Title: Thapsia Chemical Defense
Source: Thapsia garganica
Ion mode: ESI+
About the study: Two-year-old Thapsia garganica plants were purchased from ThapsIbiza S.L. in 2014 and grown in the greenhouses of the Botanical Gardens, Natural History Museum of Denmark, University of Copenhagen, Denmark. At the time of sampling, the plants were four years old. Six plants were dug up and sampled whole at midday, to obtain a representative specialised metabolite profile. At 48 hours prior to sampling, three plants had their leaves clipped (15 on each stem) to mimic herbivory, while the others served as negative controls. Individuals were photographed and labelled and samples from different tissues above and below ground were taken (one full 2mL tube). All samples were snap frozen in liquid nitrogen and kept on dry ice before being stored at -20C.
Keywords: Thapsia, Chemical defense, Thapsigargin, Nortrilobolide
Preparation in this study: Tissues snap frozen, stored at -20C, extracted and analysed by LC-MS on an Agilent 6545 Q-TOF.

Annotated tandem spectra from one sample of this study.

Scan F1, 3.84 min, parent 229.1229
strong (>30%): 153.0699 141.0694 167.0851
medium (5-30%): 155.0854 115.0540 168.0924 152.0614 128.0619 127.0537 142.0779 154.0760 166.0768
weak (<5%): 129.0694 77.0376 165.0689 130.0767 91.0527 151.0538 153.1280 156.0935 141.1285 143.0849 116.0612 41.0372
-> The ion is C15H17O2+.
Peaks:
- 168.0924 C13H12+•
- 167.0851 C13H11+ (loss of C2H6O2)
- 165.0689 C13H9+ (loss of C2H8O2)
- 155.0854 C12H11+ (loss of C3H6O2)
- 153.0699 C12H9+ (loss of C3H8O2)
- 152.0614 C12H8+•
- 141.0694 C11H9+ (loss of C4H8O2)
- 129.0694 C10H9+
- 127.0537 C10H7+
- 115.0540 C9H7+
- 77.0376 C6H5+

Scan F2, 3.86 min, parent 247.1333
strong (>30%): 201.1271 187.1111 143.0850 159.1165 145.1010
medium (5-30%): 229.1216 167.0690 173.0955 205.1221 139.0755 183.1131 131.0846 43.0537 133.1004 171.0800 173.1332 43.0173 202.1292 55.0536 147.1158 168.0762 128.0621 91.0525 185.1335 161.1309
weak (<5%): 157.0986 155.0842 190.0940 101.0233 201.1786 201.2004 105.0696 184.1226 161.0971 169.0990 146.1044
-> Ion C15H19O3+, likely [M+H]+ of C15H18O3; structure open.
Chance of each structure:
- 8-Epi-Xanthatine, C=C1C(=O)OC2CC(C)C(C=CC(C)=O)=CCC12 as [M+H]+: 0.14
- C=C1C(=O)OC2C1CCC(C)C(CCC(=O)O)C2(C)O as [M+H-2H2O]+: 0.03
- other: 0.83
Peaks:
- 229.1216 C15H17O2+ (loss of H2O)
- 205.1221 C13H17O2+ (loss of C2H2O)
- 201.1271 C14H17O+ (loss of CH2O2)
- 187.1111 C13H15O+ (loss of C2H4O2)
- 173.1332 C13H17+ (loss of C2H2O3)
- 173.0955 C12H13O+ (loss of C3H6O2)
- 171.0800 C12H11O+ (loss of C3H8O2)
- 167.0690 C9H11O3+ (loss of C6H8)
- 161.1309 C12H17+ (loss of C3H2O3)
- 159.1165 C12H15+ (loss of C3H4O3)
- 155.0842 C12H11+ (loss of C3H8O3)
- 147.1158 C11H15+
- 145.1010 C11H13+
- 143.0850 C11H11+
- 139.0755 C8H11O2+
- 133.1004 C10H13+
- 131.0846 C10H11+
- 55.0536 C4H7+
- 43.0537 C3H7+
- 43.0173 C2H3O+

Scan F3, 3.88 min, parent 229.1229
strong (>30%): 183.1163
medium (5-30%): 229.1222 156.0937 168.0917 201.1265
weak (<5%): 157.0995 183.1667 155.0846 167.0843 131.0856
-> The ion is C15H17O2+.
Peaks:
- 229.1222 C15H17O2+ (precursor)
- 201.1265 C14H17O+ (loss of CO)
- 183.1163 C14H15+ (loss of CH2O2)
- 156.0937 C12H12+•

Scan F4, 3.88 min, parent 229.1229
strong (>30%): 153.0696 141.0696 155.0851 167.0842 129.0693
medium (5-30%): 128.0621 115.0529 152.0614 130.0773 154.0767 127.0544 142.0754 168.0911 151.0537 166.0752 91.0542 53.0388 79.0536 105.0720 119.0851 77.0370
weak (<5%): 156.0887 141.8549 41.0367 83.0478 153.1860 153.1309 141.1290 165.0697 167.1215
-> The ion is C15H17O2+.
Peaks:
- 167.0842 C13H11+ (loss of C2H6O2)
- 155.0851 C12H11+ (loss of C3H6O2)
- 154.0767 C12H10+•
- 153.0696 C12H9+ (loss of C3H8O2)
- 152.0614 C12H8+•
- 151.0537 C12H7+ (loss of C3H10O2)
- 141.0696 C11H9+ (loss of C4H8O2)
- 130.0773 C10H10+•
- 129.0693 C10H9+
- 128.0621 C10H8+•
- 127.0544 C10H7+
- 119.0851 C9H11+
- 115.0529 C9H7+
- 91.0542 C7H7+
- 79.0536 C6H7+
- 53.0388 C4H5+

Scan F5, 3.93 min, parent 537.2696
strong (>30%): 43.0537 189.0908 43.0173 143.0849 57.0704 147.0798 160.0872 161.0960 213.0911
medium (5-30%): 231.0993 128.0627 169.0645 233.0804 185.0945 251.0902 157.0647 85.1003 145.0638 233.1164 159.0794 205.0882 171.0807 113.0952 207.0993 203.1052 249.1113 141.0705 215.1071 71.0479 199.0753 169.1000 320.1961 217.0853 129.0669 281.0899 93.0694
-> Ion C28H41O10+, likely [M+H]+ of C28H40O10; structure open.
Peaks:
- 251.0902 C13H15O5+
- 249.1113 C14H17O4+
- 233.1164 C14H17O3+
- 233.0804 C13H13O4+
- 231.0993 C14H15O3+
- 217.0853 C13H13O3+
- 215.1071 C14H15O2+
- 213.0911 C14H13O2+
- 203.1052 C13H15O2+
- 199.0753 C13H11O2+
- 189.0908 C12H13O2+
- 185.0945 C13H13O+
- 171.0807 C12H11O+
- 169.1000 C13H13+
- 169.0645 C12H9O+
- 161.0960 C11H13O+
- 160.0872 C11H12O+•
- 159.0794 C11H11O+
- 157.0647 C11H9O+
- 147.0798 C10H11O+
- 145.0638 C10H9O+
- 143.0849 C11H11+
- 141.0705 C11H9+
- 128.0627 C10H8+•
- 113.0952 C7H13O+
- 93.0694 C7H9+
- 85.1003 C6H13+
- 71.0479 C4H7O+
- 57.0704 C4H9+
- 43.0537 C3H7+
- 43.0173 C2H3O+

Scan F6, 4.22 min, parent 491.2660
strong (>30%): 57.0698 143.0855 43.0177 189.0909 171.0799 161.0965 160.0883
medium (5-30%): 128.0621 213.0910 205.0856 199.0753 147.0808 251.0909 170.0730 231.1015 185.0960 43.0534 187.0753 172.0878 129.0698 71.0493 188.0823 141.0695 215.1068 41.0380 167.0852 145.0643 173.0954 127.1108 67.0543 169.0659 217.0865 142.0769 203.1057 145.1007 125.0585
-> The ion is C27H39O8+.
Peaks:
- 251.0909 C13H15O5+
- 231.1015 C14H15O3+
- 217.0865 C13H13O3+
- 215.1068 C14H15O2+
- 213.0910 C14H13O2+
- 205.0856 C12H13O3+
- 203.1057 C13H15O2+
- 199.0753 C13H11O2+
- 189.0909 C12H13O2+
- 187.0753 C12H11O2+
- 185.0960 C13H13O+
- 173.0954 C12H13O+
- 172.0878 C12H12O+•
- 171.0799 C12H11O+
- 170.0730 C12H10O+•
- 167.0852 C13H11+
- 161.0965 C11H13O+
- 160.0883 C11H12O+•
- 147.0808 C10H11O+
- 145.1007 C11H13+
- 145.0643 C10H9O+
- 143.0855 C11H11+
- 141.0695 C11H9+
- 129.0698 C10H9+
- 128.0621 C10H8+•
- 127.1108 C8H15O+
- 125.0585 C7H9O2+
- 71.0493 C4H7O+
- 67.0543 C5H7+
- 57.0698 C4H9+
- 43.0534 C3H7+
- 43.0177 C2H3O+
- 41.0380 C3H5+

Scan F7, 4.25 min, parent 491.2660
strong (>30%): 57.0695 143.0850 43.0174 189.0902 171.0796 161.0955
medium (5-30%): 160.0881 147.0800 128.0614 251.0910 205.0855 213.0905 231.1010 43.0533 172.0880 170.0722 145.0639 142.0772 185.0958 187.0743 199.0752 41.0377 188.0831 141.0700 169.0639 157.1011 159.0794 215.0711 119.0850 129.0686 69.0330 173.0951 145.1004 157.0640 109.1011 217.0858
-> The ion is C27H39O8+.
Peaks:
- 251.0910 C13H15O5+
- 231.1010 C14H15O3+
- 217.0858 C13H13O3+
- 215.0711 C13H11O3+
- 213.0905 C14H13O2+
- 205.0855 C12H13O3+
- 199.0752 C13H11O2+
- 189.0902 C12H13O2+
- 187.0743 C12H11O2+
- 185.0958 C13H13O+
- 173.0951 C12H13O+
- 172.0880 C12H12O+•
- 171.0796 C12H11O+
- 170.0722 C12H10O+•
- 169.0639 C12H9O+
- 161.0955 C11H13O+
- 160.0881 C11H12O+•
- 159.0794 C11H11O+
- 157.1011 C12H13+
- 157.0640 C11H9O+
- 147.0800 C10H11O+
- 145.1004 C11H13+
- 145.0639 C10H9O+
- 143.0850 C11H11+
- 142.0772 C11H10+•
- 141.0700 C11H9+
- 129.0686 C10H9+
- 128.0614 C10H8+•
- 119.0850 C9H11+
- 109.1011 C8H13+
- 69.0330 C4H5O+
- 57.0695 C4H9+
- 43.0533 C3H7+
- 43.0174 C2H3O+
- 41.0377 C3H5+

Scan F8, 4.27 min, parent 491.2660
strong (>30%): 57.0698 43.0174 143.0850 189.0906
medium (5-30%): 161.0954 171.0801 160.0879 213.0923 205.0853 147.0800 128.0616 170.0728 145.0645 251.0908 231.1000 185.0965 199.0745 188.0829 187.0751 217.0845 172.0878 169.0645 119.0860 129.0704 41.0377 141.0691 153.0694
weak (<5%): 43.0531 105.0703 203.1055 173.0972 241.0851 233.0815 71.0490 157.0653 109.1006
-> The ion is C27H39O8+.
Peaks:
- 251.0908 C13H15O5+
- 241.0851 C15H13O3+
- 233.0815 C13H13O4+
- 231.1000 C14H15O3+
- 217.0845 C13H13O3+
- 205.0853 C12H13O3+
- 203.1055 C13H15O2+
- 199.0745 C13H11O2+
- 189.0906 C12H13O2+
- 187.0751 C12H11O2+
- 185.0965 C13H13O+
- 171.0801 C12H11O+
- 170.0728 C12H10O+•
- 169.0645 C12H9O+
- 161.0954 C11H13O+
- 160.0879 C11H12O+•
- 157.0653 C11H9O+
- 153.0694 C12H9+
- 147.0800 C10H11O+
- 145.0645 C10H9O+
- 143.0850 C11H11+
- 141.0691 C11H9+
- 129.0704 C10H9+
- 128.0616 C10H8+•
- 119.0860 C9H11+
- 109.1006 C8H13+
- 105.0703 C8H9+
- 71.0490 C4H7O+
- 57.0698 C4H9+
- 43.0531 C3H7+
- 43.0174 C2H3O+
- 41.0377 C3H5+

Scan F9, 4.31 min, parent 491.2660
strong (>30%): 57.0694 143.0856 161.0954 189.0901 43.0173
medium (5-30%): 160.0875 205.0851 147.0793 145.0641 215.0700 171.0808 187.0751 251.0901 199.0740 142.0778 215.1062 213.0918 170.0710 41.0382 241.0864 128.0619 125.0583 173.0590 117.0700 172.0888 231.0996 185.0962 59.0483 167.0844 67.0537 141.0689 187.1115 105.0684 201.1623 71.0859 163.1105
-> The ion is C27H39O8+.
Peaks:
- 251.0901 C13H15O5+
- 241.0864 C15H13O3+
- 231.0996 C14H15O3+
- 215.1062 C14H15O2+
- 215.0700 C13H11O3+
- 213.0918 C14H13O2+
- 205.0851 C12H13O3+
- 201.1623 C15H21+
- 199.0740 C13H11O2+
- 189.0901 C12H13O2+
- 187.1115 C13H15O+
- 187.0751 C12H11O2+
- 185.0962 C13H13O+
- 173.0590 C11H9O2+
- 171.0808 C12H11O+
- 170.0710 C12H10O+•
- 167.0844 C13H11+
- 163.1105 C11H15O+
- 161.0954 C11H13O+
- 160.0875 C11H12O+•
- 147.0793 C10H11O+
- 145.0641 C10H9O+
- 143.0856 C11H11+
- 142.0778 C11H10+•
- 141.0689 C11H9+
- 128.0619 C10H8+•
- 125.0583 C7H9O2+
- 117.0700 C9H9+
- 105.0684 C8H9+
- 71.0859 C5H11+
- 67.0537 C5H7+
- 59.0483 C3H7O+
- 57.0694 C4H9+
- 43.0173 C2H3O+
- 41.0382 C3H5+

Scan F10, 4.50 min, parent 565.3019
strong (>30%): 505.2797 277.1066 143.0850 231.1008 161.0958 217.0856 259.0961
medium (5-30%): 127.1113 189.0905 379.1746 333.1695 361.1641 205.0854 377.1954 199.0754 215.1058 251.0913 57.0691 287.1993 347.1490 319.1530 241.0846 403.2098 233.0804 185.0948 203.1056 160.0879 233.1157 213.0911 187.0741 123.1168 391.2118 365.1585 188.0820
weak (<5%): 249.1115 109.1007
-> Ion C30H45O10+, likely [M+H]+ of C30H44O10; structure open.
Peaks:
- 505.2797 C28H41O8+ (loss of C2H4O2)
- 403.2098 C23H31O6+
- 391.2118 C22H31O6+
- 379.1746 C20H27O7+
- 377.1954 C21H29O6+
- 365.1585 C19H25O7+
- 361.1641 C20H25O6+
- 347.1490 C19H23O6+
- 333.1695 C19H25O5+
- 319.1530 C18H23O5+
- 287.1993 C19H27O2+
- 277.1066 C15H17O5+
- 259.0961 C15H15O4+
- 251.0913 C13H15O5+
- 249.1115 C14H17O4+
- 241.0846 C15H13O3+
- 233.1157 C14H17O3+
- 233.0804 C13H13O4+
- 231.1008 C14H15O3+
- 217.0856 C13H13O3+
- 215.1058 C14H15O2+
- 213.0911 C14H13O2+
- 205.0854 C12H13O3+
- 203.1056 C13H15O2+
- 199.0754 C13H11O2+
- 189.0905 C12H13O2+
- 187.0741 C12H11O2+
- 185.0948 C13H13O+
- 161.0958 C11H13O+
- 143.0850 C11H11+
- 127.1113 C8H15O+
- 123.1168 C9H15+
- 57.0691 C4H9+

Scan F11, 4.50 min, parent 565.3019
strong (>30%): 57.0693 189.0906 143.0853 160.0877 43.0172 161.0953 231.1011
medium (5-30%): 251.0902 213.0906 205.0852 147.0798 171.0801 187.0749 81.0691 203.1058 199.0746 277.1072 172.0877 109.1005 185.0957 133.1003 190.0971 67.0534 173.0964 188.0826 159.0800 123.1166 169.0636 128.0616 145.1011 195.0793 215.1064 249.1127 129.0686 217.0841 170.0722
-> The ion is C30H45O10+.
Peaks:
- 277.1072 C15H17O5+
- 251.0902 C13H15O5+
- 249.1127 C14H17O4+
- 231.1011 C14H15O3+
- 217.0841 C13H13O3+
- 215.1064 C14H15O2+
- 213.0906 C14H13O2+
- 205.0852 C12H13O3+
- 203.1058 C13H15O2+
- 199.0746 C13H11O2+
- 195.0793 C14H11O+
- 190.0971 C12H14O2+•
- 189.0906 C12H13O2+
- 187.0749 C12H11O2+
- 185.0957 C13H13O+
- 173.0964 C12H13O+
- 172.0877 C12H12O+•
- 171.0801 C12H11O+
- 169.0636 C12H9O+
- 161.0953 C11H13O+
- 160.0877 C11H12O+•
- 159.0800 C11H11O+
- 147.0798 C10H11O+
- 145.1011 C11H13+
- 143.0853 C11H11+
- 133.1003 C10H13+
- 129.0686 C10H9+
- 123.1166 C9H15+
- 109.1005 C8H13+
- 81.0691 C6H9+
- 67.0534 C5H7+
- 57.0693 C4H9+
- 43.0172 C2H3O+

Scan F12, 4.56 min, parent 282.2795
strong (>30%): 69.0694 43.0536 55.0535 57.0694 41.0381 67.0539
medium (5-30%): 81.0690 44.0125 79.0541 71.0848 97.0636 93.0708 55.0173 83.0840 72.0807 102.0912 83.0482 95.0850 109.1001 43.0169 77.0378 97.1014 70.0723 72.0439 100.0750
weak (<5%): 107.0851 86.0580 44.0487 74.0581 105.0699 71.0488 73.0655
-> Ion C18H36NO+, likely [M+H]+ of C18H35NO; structure open.
Peaks:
- 109.1001 C8H13+
- 107.0851 C8H11+
- 102.0912 C5H12NO+
- 100.0750 C5H10NO+
- 97.1014 C7H13+
- 97.0636 C6H9O+
- 95.0850 C7H11+
- 83.0482 C5H7O+
- 81.0690 C6H9+
- 79.0541 C6H7+
- 77.0378 C6H5+
- 72.0807 C4H10N+
- 72.0439 C3H6NO+
- 71.0848 C5H11+
- 69.0694 C5H9+
- 67.0539 C5H7+
- 57.0694 C4H9+
- 55.0535 C4H7+
- 55.0173 C3H3O+
- 44.0487 C2H6N+
- 44.0125 CH2NO+
- 43.0536 C3H7+
- 43.0169 C2H3O+
- 41.0381 C3H5+

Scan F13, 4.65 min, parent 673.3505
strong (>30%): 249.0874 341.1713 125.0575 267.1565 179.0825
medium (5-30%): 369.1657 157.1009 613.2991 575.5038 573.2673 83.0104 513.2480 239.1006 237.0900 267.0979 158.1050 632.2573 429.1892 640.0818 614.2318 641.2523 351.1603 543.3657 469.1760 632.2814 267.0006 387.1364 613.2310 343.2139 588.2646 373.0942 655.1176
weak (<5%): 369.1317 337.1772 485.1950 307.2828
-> Unassigned.

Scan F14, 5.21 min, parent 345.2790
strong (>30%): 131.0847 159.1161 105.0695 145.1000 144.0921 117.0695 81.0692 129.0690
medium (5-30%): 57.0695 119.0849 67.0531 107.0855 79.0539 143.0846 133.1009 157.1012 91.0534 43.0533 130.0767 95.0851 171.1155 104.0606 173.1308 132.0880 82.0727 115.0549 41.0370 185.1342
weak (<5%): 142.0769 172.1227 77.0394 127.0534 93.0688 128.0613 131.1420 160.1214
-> Best ion formula, uncertain: C23H37O2+.
Peaks:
- 173.1308 C13H17+
- 171.1155 C13H15+
- 159.1161 C12H15+
- 157.1012 C12H13+
- 145.1000 C11H13+
- 144.0921 C11H12+•
- 143.0846 C11H11+
- 133.1009 C10H13+
- 131.0847 C10H11+
- 130.0767 C10H10+•
- 129.0690 C10H9+
- 127.0534 C10H7+
- 119.0849 C9H11+
- 117.0695 C9H9+
- 115.0549 C9H7+
- 107.0855 C8H11+
- 105.0695 C8H9+
- 95.0851 C7H11+
- 91.0534 C7H7+
- 81.0692 C6H9+
- 79.0539 C6H7+
- 77.0394 C6H5+
- 67.0531 C5H7+
- 57.0695 C4H9+
- 43.0533 C3H7+

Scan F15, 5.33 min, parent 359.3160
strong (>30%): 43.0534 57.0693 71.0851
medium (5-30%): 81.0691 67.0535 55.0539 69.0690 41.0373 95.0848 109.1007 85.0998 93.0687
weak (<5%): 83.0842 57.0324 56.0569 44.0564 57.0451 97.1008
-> Ion C21H43O4+, likely [M+H]+ of C21H42O4; structure open. Class: Glycerolipids.
Peaks:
- 109.1007 C8H13+
- 95.0848 C7H11+
- 93.0687 C7H9+
- 85.0998 C6H13+
- 83.0842 C6H11+
- 81.0691 C6H9+
- 71.0851 C5H11+
- 69.0690 C5H9+
- 67.0535 C5H7+
- 57.0693 C4H9+
- 55.0539 C4H7+
- 43.0534 C3H7+
- 41.0373 C3H5+

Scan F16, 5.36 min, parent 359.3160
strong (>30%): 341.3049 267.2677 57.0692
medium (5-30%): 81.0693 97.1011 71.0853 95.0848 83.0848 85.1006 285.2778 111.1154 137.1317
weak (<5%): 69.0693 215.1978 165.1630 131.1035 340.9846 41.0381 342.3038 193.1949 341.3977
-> [M+H]+ of C21H42O4. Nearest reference: MG 18:0; the fit is partial.
Peaks:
- 341.3049 C21H41O3+ (loss of H2O)
- 285.2778 C18H37O2+ (loss of C3H6O2)
- 267.2677 C18H35O+ (loss of C3H8O3)
- 165.1630 C12H21+
- 137.1317 C10H17+
- 111.1154 C8H15+
- 97.1011 C7H13+
- 95.0848 C7H11+
- 85.1006 C6H13+
- 83.0848 C6H11+
- 81.0693 C6H9+
- 71.0853 C5H11+
- 69.0693 C5H9+
- 57.0692 C4H9+

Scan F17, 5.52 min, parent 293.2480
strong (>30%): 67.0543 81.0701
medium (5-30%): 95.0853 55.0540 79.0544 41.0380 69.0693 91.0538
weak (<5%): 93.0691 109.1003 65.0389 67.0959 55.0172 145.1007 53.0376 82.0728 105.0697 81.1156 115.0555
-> The ion is C19H33O2+.
Peaks:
- 109.1003 C8H13+
- 95.0853 C7H11+
- 93.0691 C7H9+
- 91.0538 C7H7+
- 81.0701 C6H9+
- 79.0544 C6H7+
- 69.0693 C5H9+
- 67.0543 C5H7+
- 65.0389 C5H5+
- 55.0540 C4H7+
- 41.0380 C3H5+

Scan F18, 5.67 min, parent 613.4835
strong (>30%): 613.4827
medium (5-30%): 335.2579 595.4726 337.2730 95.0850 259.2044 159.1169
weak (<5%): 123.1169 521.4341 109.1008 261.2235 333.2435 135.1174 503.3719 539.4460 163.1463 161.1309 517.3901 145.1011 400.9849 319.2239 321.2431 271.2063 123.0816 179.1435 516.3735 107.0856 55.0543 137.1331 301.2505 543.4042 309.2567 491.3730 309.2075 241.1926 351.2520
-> The ion is C39H65O5+.
Peaks:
- 613.4827 C39H65O5+ (precursor)
- 595.4726 C39H63O4+ (loss of H2O)
- 543.4042 C34H55O5+ (loss of C5H10)
- 539.4460 C36H59O3+ (loss of C3H6O2)
- 521.4341 C36H57O2+ (loss of C3H8O3)
- 517.3901 C32H53O5+ (loss of C7H12)
- 503.3719 C31H51O5+
- 491.3730 C30H51O5+
- 351.2520 C21H35O4+
- 337.2730 C21H37O3+
- 335.2579 C21H35O3+
- 333.2435 C21H33O3+
- 321.2431 C20H33O3+
- 319.2239 C20H31O3+
- 309.2567 C23H33+
- 309.2075 C18H29O4+
- 301.2505 C21H33O+
- 271.2063 C19H27O+
- 259.2044 C18H27O+
- 241.1926 C18H25+
- 179.1435 C12H19O+
- 161.1309 C12H17+
- 159.1169 C12H15+
- 145.1011 C11H13+
- 137.1331 C10H17+
- 135.1174 C10H15+
- 123.1169 C9H15+
- 109.1008 C8H13+
- 107.0856 C8H11+
- 95.0850 C7H11+
- 55.0543 C4H7+
